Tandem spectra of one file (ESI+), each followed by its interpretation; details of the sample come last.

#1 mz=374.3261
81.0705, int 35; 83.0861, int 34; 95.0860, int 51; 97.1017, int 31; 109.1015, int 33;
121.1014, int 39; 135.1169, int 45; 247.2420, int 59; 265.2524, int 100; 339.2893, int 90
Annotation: Level 3: C21H40O4 | [M+NH4]+ | MG 18:1 or isomer. RT = 30.0 min.
Fragment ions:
- m/z 81.0705 C6H9+
- m/z 83.0861 C6H11+
- m/z 95.0860 C7H11+
- m/z 97.1017 C7H13+
- m/z 109.1015 C8H13+
- m/z 121.1014 C9H13+
- m/z 135.1169 C10H15+
- m/z 247.2420 C18H31+ (C3H13NO4 lost)
- m/z 265.2524 C18H33O+ (C3H11NO3 lost)
- m/z 339.2893 C21H39O3+ (H2O + NH3 lost)

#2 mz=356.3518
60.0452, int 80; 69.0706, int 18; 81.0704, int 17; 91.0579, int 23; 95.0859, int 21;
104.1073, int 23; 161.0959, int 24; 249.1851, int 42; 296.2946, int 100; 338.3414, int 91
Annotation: Likely formula C22H45NO2 ([M+H]+, ion C22H46NO2+). (p = 0.97). RT = 29.6 min.
Fragment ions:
- m/z 60.0452 C2H6NO+
- m/z 69.0706 C5H9+
- m/z 81.0704 C6H9+
- m/z 95.0859 C7H11+
- m/z 104.1073 C5H14NO+
- m/z 296.2946 C19H38NO+ (C3H8O lost)
- m/z 338.3414 C22H44NO+ (H2O lost)

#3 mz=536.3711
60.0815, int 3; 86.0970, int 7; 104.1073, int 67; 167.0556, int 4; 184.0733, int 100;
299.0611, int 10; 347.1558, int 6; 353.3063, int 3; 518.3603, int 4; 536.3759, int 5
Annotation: LPC 19:1, C27H54NO7P, [M+H]+; lysophosphatidylcholine by its class-specific fragments. RT = 29.9 min.
Fragment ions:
- m/z 86.0970 C5H12N+
- m/z 104.1073 C5H14NO+
- m/z 184.0733 C5H15NO4P+
- m/z 536.3759 C27H55NO7P+ (precursor)

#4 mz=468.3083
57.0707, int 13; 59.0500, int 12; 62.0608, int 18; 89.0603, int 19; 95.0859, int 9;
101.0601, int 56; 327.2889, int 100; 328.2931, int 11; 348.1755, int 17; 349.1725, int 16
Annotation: [M+H]+ of LPE 17:0, C22H46NO7P (rule-based lipid annotation). Branching and the place of the chain on the backbone are not determined. RT = 29.9 min.
Fragment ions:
- m/z 57.0707 C4H9+
- m/z 59.0500 C3H7O+
- m/z 62.0608 C2H8NO+
- m/z 89.0603 C4H9O2+
- m/z 95.0859 C7H11+
- m/z 101.0601 C5H9O2+
- m/z 327.2889 C20H39O3+ (C2H8NO4P lost)

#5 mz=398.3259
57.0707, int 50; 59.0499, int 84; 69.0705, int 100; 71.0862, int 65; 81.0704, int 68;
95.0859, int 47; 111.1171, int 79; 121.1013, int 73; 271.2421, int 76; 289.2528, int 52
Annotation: Composition C23H44NO4+; not identified further. (p = 0.97). RT = 29.8 min.
Fragment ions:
- m/z 57.0707 C4H9+
- m/z 59.0499 C3H7O+
- m/z 69.0705 C5H9+
- m/z 71.0862 C5H11+
- m/z 81.0704 C6H9+
- m/z 95.0859 C7H11+
- m/z 111.1171 C8H15+
- m/z 121.1013 C9H13+
- m/z 271.2421 C20H31+ (C3H13NO4 lost)
- m/z 289.2528 C20H33O+ (C3H11NO3 lost)

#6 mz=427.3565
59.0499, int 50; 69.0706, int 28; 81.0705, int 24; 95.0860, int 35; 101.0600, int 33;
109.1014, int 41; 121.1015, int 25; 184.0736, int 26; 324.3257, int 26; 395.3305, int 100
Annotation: Composition C29H47O2+; not identified further. (p = 1.00). RT = 29.9 min.
Fragment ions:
- m/z 59.0499 C3H7O+
- m/z 69.0706 C5H9+
- m/z 81.0705 C6H9+
- m/z 95.0860 C7H11+
- m/z 101.0600 C5H9O2+
- m/z 109.1014 C8H13+
- m/z 121.1015 C9H13+
- m/z 395.3305 C28H43O+ (CH4O lost)

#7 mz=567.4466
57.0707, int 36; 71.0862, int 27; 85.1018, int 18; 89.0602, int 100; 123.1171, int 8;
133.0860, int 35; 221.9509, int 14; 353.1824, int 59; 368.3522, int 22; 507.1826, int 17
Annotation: Likely formula C30H62O9 ([M+H]+, ion C30H63O9+). (p = 0.93). RT = 30.3 min.
Fragment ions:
- m/z 57.0707 C4H9+
- m/z 71.0862 C5H11+
- m/z 85.1018 C6H13+
- m/z 89.0602 C4H9O2+
- m/z 123.1171 C9H15+
- m/z 133.0860 C6H13O3+
Chance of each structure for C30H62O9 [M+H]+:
- CCCCCCCCCCCCCCOCCOCCOCCOCCOCCOCCOCCOCCO, p=0.51
- something else, p=0.49

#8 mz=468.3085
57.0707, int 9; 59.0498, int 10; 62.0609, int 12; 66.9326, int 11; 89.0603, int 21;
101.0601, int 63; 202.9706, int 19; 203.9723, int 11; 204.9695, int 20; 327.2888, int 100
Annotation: LPE 17:0, C22H46NO7P, [M+H]+; lysophosphatidylethanolamine by its class-specific fragments. Branching and the place of the chain on the backbone are not determined. RT = 30.3 min.
Fragment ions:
- m/z 57.0707 C4H9+
- m/z 59.0498 C3H7O+
- m/z 62.0609 C2H8NO+
- m/z 89.0603 C4H9O2+
- m/z 101.0601 C5H9O2+
- m/z 327.2888 C20H39O3+ (C2H8NO4P lost)

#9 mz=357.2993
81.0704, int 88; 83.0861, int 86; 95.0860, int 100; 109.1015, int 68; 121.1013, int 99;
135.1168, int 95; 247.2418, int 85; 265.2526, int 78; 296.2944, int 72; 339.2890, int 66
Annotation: Lipid MG 18:1 (C21H40O4, [M+H]+); chains and positions are not fixed. (p = 0.96). RT = 30.1 min.
Fragment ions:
- m/z 81.0704 C6H9+
- m/z 83.0861 C6H11+
- m/z 95.0860 C7H11+
- m/z 109.1015 C8H13+
- m/z 121.1013 C9H13+
- m/z 135.1168 C10H15+
- m/z 247.2418 C18H31+ (C3H10O4 lost)
- m/z 265.2526 C18H33O+ (C3H8O3 lost)
- m/z 339.2890 C21H39O3+ (H2O lost)

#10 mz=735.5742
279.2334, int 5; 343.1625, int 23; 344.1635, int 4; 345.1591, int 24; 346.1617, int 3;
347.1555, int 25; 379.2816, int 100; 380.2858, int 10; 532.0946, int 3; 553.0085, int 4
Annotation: Lipid MG 18:1 (C21H40O4, [2M+Na]+); chains and positions are not fixed. This ion alone may not settle the call. (p = 0.91). RT = 30.2 min.
Fragment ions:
- m/z 279.2334 C18H31O2+
- m/z 379.2816 C21H40NaO4+

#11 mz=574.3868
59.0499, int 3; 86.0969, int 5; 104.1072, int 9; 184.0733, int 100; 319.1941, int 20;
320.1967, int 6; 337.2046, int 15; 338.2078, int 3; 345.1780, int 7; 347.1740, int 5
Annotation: lysophosphatidylcholine; LPC 22:3; C30H56NO7P; [M+H]+. RT = 30.2 min.
Fragment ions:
- m/z 86.0969 C5H12N+
- m/z 104.1072 C5H14NO+
- m/z 184.0733 C5H15NO4P+

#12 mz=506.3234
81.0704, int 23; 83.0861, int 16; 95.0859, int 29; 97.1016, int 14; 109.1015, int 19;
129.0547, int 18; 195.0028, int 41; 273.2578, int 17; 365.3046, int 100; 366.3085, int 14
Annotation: Fragments are those of a lysophosphatidylethanolamine. Mass fits LPE 20:2, C25H48NO7P, as [M+H]+. Double-bond position and branching are not determined. RT = 30.1 min.
Fragment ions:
- m/z 81.0704 C6H9+
- m/z 83.0861 C6H11+
- m/z 95.0859 C7H11+
- m/z 97.1016 C7H13+
- m/z 109.1015 C8H13+
- m/z 129.0547 C6H9O3+
- m/z 273.2578 C20H33+
- m/z 365.3046 C23H41O3+ (C2H8NO4P lost)

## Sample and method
Organism or sample type: Bathymodiolus azoricus
MS platform: Q Exactive
Preparation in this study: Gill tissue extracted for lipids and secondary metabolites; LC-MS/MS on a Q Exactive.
Material: gill tissue
Data set: Bathymodiolus comp
Tags: metabolomics
Repository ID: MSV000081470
